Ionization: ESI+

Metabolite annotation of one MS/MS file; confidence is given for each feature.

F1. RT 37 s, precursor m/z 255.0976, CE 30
57.0342 2% (C3H5O+), 73.0291 2% (C3H5O2+), 80.9484 7%, 106.0291 3% (C6H4NO+), 115.0392 2% (C5H7O3+), 123.0555 100% (C6H7N2O+), 133.0496 3% (C5H9O4+ (piece *C1OC(CO)C(O)C1O)), 198.8542 3%, 244.8598 5%
What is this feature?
Nicotinamide riboside, C11H15N2O5, [M]+, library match (level 2). SMILES NC(=O)c1ccc[n+](C2OC(CO)C(O)C2O)c1. Compound class: Organic oxygen compounds / Organooxygen compounds.

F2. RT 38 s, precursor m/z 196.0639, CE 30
55.9352 3%, 70.0658 2% (C4H8N+), 72.9379 1%, 87.0684 1%, 100.0762 14% (C5H10NO+), 108.0118 1% (C2H6NO2S+), 113.9639 1%, 114.0917 6% (C6H12NO+), 134.0273 1% (C4H8NO2S+), 152.0376 2% (C4H10NO3S+), 172.9898 1%, 183.9124 1%, 186.9353 1%, 196.0640 100% (precursor)
Which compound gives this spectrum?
C6H13NO4S, [M+H]+: MES or an isomer (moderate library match). O=S(=O)(O)CCN1CCOCC1. Class: Organoheterocyclic compounds > Oxazinanes.

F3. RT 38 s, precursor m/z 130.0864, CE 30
56.0502 2%, 84.0450 19% (C4H6NO+), 84.0814 100% (C5H10N+), 86.0065 2%, 88.9085 49%, 97.0081 3%, 106.9189 5%, 130.0864 20% (precursor)
Best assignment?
Likely formula C6H11NO2 ([M+H]+, ion C6H12NO2+). Confidence 0.99.
Structure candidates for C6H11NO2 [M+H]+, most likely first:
  cycloleucine, NC1(C(=O)O)CCCC1 (39%)
  none of these (61%)

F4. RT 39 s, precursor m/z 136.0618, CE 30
91.0548 2%, 94.0405 1% (C4H4N3+), 94.8991 1%, 119.0354 4% (C5H3N4+), 119.0493 1%, 136.0618 100% (precursor)
What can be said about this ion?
Ion formula C5H6N5+; adduct and structure open. Confidence 1.00.

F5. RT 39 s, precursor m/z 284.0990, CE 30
71.0134 5% (C3H3O2+), 136.0618 100%, 266.0883 11% (C10H12N5O4+), 278.8205 3%, 284.0988 18% (precursor)
What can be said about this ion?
Likely formula C10H13N5O5 ([M+H]+, ion C10H14N5O5+). Class: Purine nucleosides. Confidence 0.98.

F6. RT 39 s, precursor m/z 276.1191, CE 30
84.0450 25% (C4H6NO+), 110.0604 4%, 130.0500 11% (C5H8NO3+), 146.1651 5%, 147.0764 100% (C5H11N2O3+), 155.0815 6% (C7H11N2O2+), 156.0655 6% (C7H10NO3+), 183.0764 6% (C8H11N2O3+), 196.8588 9%, 201.0870 41% (C8H13N2O4+), 213.0869 8% (C9H13N2O4+), 214.8693 5%, 226.8932 7%, 242.8643 17%, 252.8727 4%, 259.0923 8% (C10H15N2O6+), 270.8592 30%, 276.1185 18% (precursor)
Which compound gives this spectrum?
Ion formula C10H18N3O6+; adduct and structure open. Confidence 1.00.

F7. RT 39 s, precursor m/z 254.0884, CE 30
55.9351 8%, 84.9603 10%, 128.0194 7%, 163.0615 5% (C7H7N4O+), 177.0645 6%, 178.0723 6% (C7H8N5O+), 180.8879 5%, 190.0723 28% (C8H8N5O+), 192.0516 9% (C7H6N5O2+), 193.0595 12% (C7H7N5O2+•), 194.0672 22% (C7H8N5O2+), 197.8909 7%, 206.0672 76% (C8H8N5O2+), 215.9014 11%, 218.0672 16% (C9H8N5O2+), 236.0777 58% (C9H10N5O3+), 243.8517 9%, 254.0882 100% (precursor)
Identity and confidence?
Likely formula C9H11N5O4 ([M+H]+, ion C9H12N5O4+). Class: Pteridines and derivatives. Confidence 0.97.
Structure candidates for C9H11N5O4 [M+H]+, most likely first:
  Neopterin, Nc1nc(O)c2nc(C(O)C(O)CO)cnc2n1 (30%)
  Nc1nc2nc(C(O)C(O)CO)cnc2c(=O)[nH]1 (25%)
  none of these (45%)

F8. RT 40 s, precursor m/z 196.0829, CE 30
59.0611 2%, 136.0619 4% (C5H6N5+), 150.0775 3%, 178.0723 100% (C7H8N5O+), 196.0829 88% (precursor)
What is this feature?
Ion formula C7H10N5O2+; adduct and structure open. Confidence 0.99.
Structure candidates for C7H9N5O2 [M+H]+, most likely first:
  2-(6-aminopurin-9-yl)ethane-1,1-diol, Nc1ncnc2c1ncn2CC(O)O (14%)
  OC(O)CNc1ncnc2nc[nH]c12 (in silico) (12%)
  2-Amino-4-hydroxy-6-(hydroxymethyl)-7,8-dihydropteridine, Nc1nc(=O)c2c([nH]1)NCC(CO)=N2 (8%)
  none of these (66%)

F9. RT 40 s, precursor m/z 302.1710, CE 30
100.0761 4% (C5H10NO+), 143.1180 100% (C7H15N2O+), 158.0812 2%, 171.1129 20% (C8H15N2O2+), 243.0975 10% (C10H15N2O5+), 302.1709 83% (precursor)
Annotation?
Likely formula C13H23N3O5 ([M+H]+, ion C13H24N3O5+). Class: Carboxylic acids and derivatives. Confidence 0.94.
Structure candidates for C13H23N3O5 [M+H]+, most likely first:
  CC(NC(=O)C(N)C(C)C)C(=O)N1CC(O)CC1C(=O)O (in silico) (8%)
  CC(N)C(=O)NC(C(=O)N1CC(O)CC1C(=O)O)C(C)C (in silico) (6%)
  none of these (86%)

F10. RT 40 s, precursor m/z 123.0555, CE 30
55.9351 1%, 72.9378 7%, 78.0345 5% (C5H4N+), 80.0501 19% (C5H6N+), 90.9483 2%, 96.0449 7% (C5H6NO+), 99.9484 1%, 103.0317 1%, 105.0451 1%, 106.0291 20% (C6H4NO+), 108.9586 1%, 113.9638 1%, 123.0555 100% (precursor)
Best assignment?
Ion formula C6H7N2O+; adduct and structure open. Confidence 1.00.

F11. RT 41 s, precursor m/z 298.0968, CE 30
61.0113 3% (C2H5S+), 136.0618 100% (C5H6N5+ protonated adenine), 274.8516 5%, 298.0968 11% (precursor)
What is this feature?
[M+H]+, C11H15N5O3S, CSCC1OC(n2cnc3c(N)ncnc32)C(O)C1O, 5'-methylthioadenosine [level 2] No standard was run, so an isomer is possible.

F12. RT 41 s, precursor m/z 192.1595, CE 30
55.0550 2%, 56.0502 2%, 59.0499 9% (C3H7O+), 69.0705 2%, 70.0658 2%, 81.0705 3% (C6H9+), 96.0813 2% (C6H10N+), 98.0969 38% (C6H12N+), 114.0916 3% (C6H12NO+), 116.1073 15% (C6H14NO+), 134.1177 2%, 138.1278 3% (C9H16N+), 156.1384 23% (C9H18NO+), 174.1489 94% (C9H20NO2+), 192.1595 100% (precursor)
Identity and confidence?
Triisopropanolamine, C9H21NO3, [M+H]+, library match (level 2). SMILES CC(O)CN(CC(C)O)CC(C)O Regioisomers cannot be ruled out by MS2.

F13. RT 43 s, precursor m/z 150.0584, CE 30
56.0502 100% (C3H6N+), 61.0114 42% (C2H5S+), 74.0243 6% (C2H4NO2+), 74.0607 9% (C3H8NO+), 84.0450 3% (C4H6NO+), 85.0290 3% (C4H5O2+), 87.0269 12% (C4H7S+), 90.9038 31%, 102.0554 28% (C4H8NO2+), 104.0533 98% (C4H10NS+), 105.0373 2% (C4H9OS+), 108.9141 3%, 131.9299 8%, 133.0319 66% (C5H9O2S+), 150.0585 10% (precursor)
Best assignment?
Putatively Methionine (C5H11NO2S, [M+H]+): CSCCC(N)C(=O)O

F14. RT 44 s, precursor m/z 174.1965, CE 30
55.9351 4%, 72.0814 100% (C4H10N+), 72.9378 3%, 84.0813 4%, 85.0766 3%, 86.0606 10%, 86.0970 28% (C5H12N+), 90.9482 3%, 112.1124 3%, 132.0809 7%, 140.1434 10%, 148.9896 8%, 149.9404 3%, 151.9373 3%, 156.1496 12%, 157.1336 15%, 157.1700 7% (C9H21N2+), 174.1964 11% (precursor)
Identity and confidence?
Likely formula C9H23N3 ([M+H]+, ion C9H24N3+). Confidence 0.91.
Structure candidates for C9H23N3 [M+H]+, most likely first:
  N'-(4-aminobutyl)pentane-1,5-diamine, NCCCCCNCCCCN (18%)
  1-N-(4-aminobutyl)pentane-1,4-diamine, CC(N)CCCNCCCCN (7%)
  none of these (75%)

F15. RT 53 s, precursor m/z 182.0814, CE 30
72.9377 2%, 91.0548 8% (C7H7+), 95.0496 3% (C6H7O+), 113.9639 3%, 116.9664 3%, 119.0494 24% (C8H7O+), 123.0443 38% (C7H7O2+), 131.9743 3%, 136.0757 100% (C8H10NO+), 139.9822 3%, 147.0441 18% (C9H7O2+), 154.0724 6%, 165.0547 39% (C9H9O3+), 182.0792 2%, 182.0806 5% (precursor)
What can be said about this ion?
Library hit: Tyrosine; C9H11NO3; [M+H]+; C(N)(Cc1ccc(O)cc1)C(=O)O. (Organic acids and derivatives / Carboxylic acids and derivatives)

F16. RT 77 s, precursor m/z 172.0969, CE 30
71.9299 3%, 72.0450 4%, 72.9377 3%, 81.0705 10% (C6H9+), 84.0813 4%, 89.0714 4%, 89.9404 5%, 107.9507 4%, 109.0651 52% (C7H9O+), 125.9612 6%, 126.0915 5%, 127.0754 3%, 130.9665 5%, 137.0598 100% (C8H9O2+), 148.9771 27%, 154.0862 8% (C8H12NO2+), 155.0702 3%, 172.0965 3% (precursor)
What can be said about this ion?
Ion formula C8H14NO3+; adduct and structure open. Confidence 1.00.

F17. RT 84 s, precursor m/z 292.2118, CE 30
55.0549 4% (C4H7+), 59.0499 4% (C3H7O+), 72.0813 4% (C4H10N+), 98.0969 19% (C6H12N+), 114.0916 4% (C6H12NO+), 116.1072 6% (C6H14NO+), 156.1383 64% (C9H18NO+), 174.1489 54% (C9H20NO2+), 216.1601 4% (C11H22NO3+), 224.8981 5%, 242.8097 4%, 250.9341 3%, 268.8427 3%, 270.8678 3%, 274.2014 7% (C14H28NO4+), 286.8616 4%, 286.8787 3%, 292.2117 100% (precursor)
What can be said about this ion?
Ion formula C14H30NO5+; adduct and structure open. Confidence 0.94.

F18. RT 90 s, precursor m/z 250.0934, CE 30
136.0618 100% (C5H6N5+), 240.0543 2%, 250.0934 21% (precursor)
Identity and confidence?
Ion formula C10H12N5O3+; adduct and structure open. Confidence 1.00.
Structure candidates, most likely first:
  Adenosine, Nc1ncnc2c1ncn2C1OC(CO)C(O)C1O as [M+H-H2O]+ (30%)
  Nc1ncnc2c1ncn2C1OC(CO)=CC1O as [M+H]+ (7%)
  5-(6-aminopurin-9-yl)-3-hydroxyoxolane-2-carbaldehyde, Nc1ncnc2c1ncn2C1CC(O)C(C=O)O1 as [M+H]+ (5%)
  none of these (58%)

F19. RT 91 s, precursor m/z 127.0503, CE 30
53.9398 2%, 54.0345 3% (C3H4N+), 55.9350 1%, 56.0502 3% (C3H6N+), 71.9299 1%, 72.9377 2%, 81.0453 1% (C4H5N2+), 82.0294 5% (C4H4NO+), 84.0449 13% (C4H6NO+), 84.9602 1%, 109.0400 12% (C5H5N2O+), 110.0239 46% (C5H4NO2+), 116.9663 1%, 127.0503 100% (precursor)
What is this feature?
Putatively Thymine (C5H6N2O2, [M+H]+): Cc1cnc(O)nc1O

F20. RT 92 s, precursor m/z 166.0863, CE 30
103.0546 4% (C8H7+), 120.0810 100% (C8H10N+), 131.0492 3% (C9H7O+), 166.0863 3% (precursor)
What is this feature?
Phenylalanine, C9H11NO2, [M+H]+, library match (level 2). SMILES NC(Cc1ccccc1)C(=O)O. Belongs to Organic acids and derivatives > Carboxylic acids and derivatives.

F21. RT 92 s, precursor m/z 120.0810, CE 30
91.0548 4% (C7H7+), 93.0704 10% (C7H9+), 103.0546 43% (C8H7+), 118.0653 1%, 120.0810 100% (precursor)
What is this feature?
Ion formula C8H10N+; adduct and structure open. May be an in-source fragment. Confidence 1.00.

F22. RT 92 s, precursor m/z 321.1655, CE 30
50.0547 4%, 64.0650 4%, 81.0963 5%, 96.0448 5% (C5H6NO+), 98.0605 11% (C5H8NO+), 99.0040 4%, 122.8655 5%, 126.0552 18% (C6H8NO2+), 138.0550 100% (C7H8NO2+), 139.9871 4%, 144.0655 24% (C6H10NO3+), 168.0655 34% (C8H10NO3+), 180.0447 5%, 186.0760 33% (C8H12NO4+), 222.9759 5%, 260.2290 4%, 276.1077 86% (C11H18NO7+), 295.6765 5%
What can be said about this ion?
Ion formula C13H25N2O7+; adduct and structure open. Class: Organooxygen compounds. Confidence 1.00.

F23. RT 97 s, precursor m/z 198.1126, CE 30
79.0548 22% (C6H7+), 81.0705 10% (C6H9+), 85.0292 8% (C4H5O2+), 91.0548 10% (C7H7+), 93.0703 24% (C7H9+), 107.0494 11% (C7H7O+), 107.0858 26% (C8H11+), 117.0699 31% (C9H9+), 121.0650 61% (C8H9O+), 135.0805 100% (C9H11O+), 137.0596 18% (C8H9O2+), 145.0647 9% (C10H9O+), 153.0912 40% (C9H13O2+), 163.0755 54% (C10H11O2+), 174.9854 8%, 180.1020 13% (C10H14NO2+), 181.0860 15% (C10H13O3+), 198.1114 15% (precursor)
Annotation?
Ion formula C10H16NO3+; adduct and structure open. Confidence 1.00.

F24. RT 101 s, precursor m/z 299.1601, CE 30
59.0499 8% (C3H7O+), 96.0813 8% (C6H10N+), 116.0708 6% (C5H10NO2+), 124.0759 27% (C7H10NO+), 138.0914 22% (C8H12NO+), 139.0754 7% (C8H11O2+), 144.0656 3%, 156.1019 100% (C8H14NO2+), 178.0858 3%, 205.0972 7% (C11H13N2O2+), 209.2011 2%, 281.1501 7% (C14H21N2O4+), 299.1594 4% (precursor), 299.1607 4% (precursor)
Which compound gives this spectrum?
Ion formula C14H23N2O5+; adduct and structure open. Class: Carboxylic acids and derivatives. Confidence 0.99.

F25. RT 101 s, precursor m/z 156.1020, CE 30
55.0550 10% (C4H7+), 55.9351 11%, 67.0549 19% (C5H7+), 69.0705 17% (C5H9+), 70.0658 12% (C4H8N+), 79.0548 37% (C6H7+), 83.0861 21% (C6H11+), 91.0548 12% (C7H7+), 93.0704 83% (C7H9+), 95.0496 43% (C6H7O+), 95.0860 20% (C7H11+), 97.0652 99% (C6H9O+), 110.0968 10% (C7H12N+), 111.0807 58% (C7H11O+), 121.0650 39% (C8H9O+), 138.0913 33% (C8H12NO+), 139.0753 100% (C8H11O2+), 156.1019 27% (precursor)
Which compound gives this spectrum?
Ion formula C8H14NO2+; adduct and structure open. Confidence 0.99. Co-elutes with F24, which gives this ion as a fragment: possibly formed in the source.

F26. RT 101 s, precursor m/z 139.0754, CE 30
53.0393 5% (C4H5+), 55.0185 6% (C3H3O+), 55.0550 15% (C4H7+), 57.0342 7% (C3H5O+), 67.0549 21% (C5H7+), 69.0705 7% (C5H9+), 79.0549 37% (C6H7+), 83.0497 7% (C5H7O+), 83.0861 10% (C6H11+), 91.0548 15% (C7H7+), 93.0704 39% (C7H9+), 95.0496 40% (C6H7O+), 97.0652 100% (C6H9O+), 103.0546 9% (C8H7+), 111.0808 20% (C7H11O+), 116.9721 7%, 121.0650 21% (C8H9O+), 139.0754 36% (precursor)
Which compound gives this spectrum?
Ion formula C8H11O2+; adduct and structure open. Confidence 1.00. May be an in-source fragment of F25.

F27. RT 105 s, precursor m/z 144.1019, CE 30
57.9355 6%, 58.9433 10%, 70.9424 6%, 72.0814 5%, 72.9378 6%, 75.9460 6%, 79.0548 6% (C6H7+), 81.0705 100% (C6H9+), 84.9603 12%, 99.0809 6% (C6H11O+), 114.9565 7%, 115.9642 5%, 116.9721 58%, 117.9799 8%, 127.0755 5% (C7H11O2+), 132.9669 11%, 133.9742 5%, 144.1019 6% (precursor)
Best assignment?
Ion formula C7H14NO2+; adduct and structure open. Confidence 0.99.

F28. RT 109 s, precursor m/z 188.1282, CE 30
67.0549 8% (C5H7+), 72.0814 100%, 72.9377 8%, 79.0548 22% (C6H7+), 81.0705 15% (C6H9+), 83.0862 9% (C6H11+), 85.0290 8% (C4H5O2+), 93.0704 12% (C7H9+), 100.0761 21%, 107.0858 26% (C8H11+), 111.0807 15% (C7H11O+), 125.0963 64% (C8H13O+), 131.9742 9%, 135.0805 15% (C9H11O+), 144.1020 8%, 153.0910 26% (C9H13O2+), 171.1491 39%, 188.1292 8% (precursor)
Which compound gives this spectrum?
Ion formula C9H18NO3+; adduct and structure open. Confidence 1.00.

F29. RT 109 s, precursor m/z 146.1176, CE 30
55.0549 5% (C4H7+), 55.9351 8%, 58.0658 7% (C3H8N+), 69.0705 5% (C5H9+), 72.0814 100% (C4H10N+), 72.9378 25%, 75.0923 5%, 83.0861 17% (C6H11+), 84.0813 6% (C5H10N+), 86.0969 2%, 90.9482 13%, 108.9586 4%, 111.0807 4% (C7H11O+), 112.1124 27%, 118.9676 8%, 129.1388 8%
What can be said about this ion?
Ion formula C7H16NO2+; adduct and structure open. Class: Carboxylic acids and derivatives. Confidence 1.00.
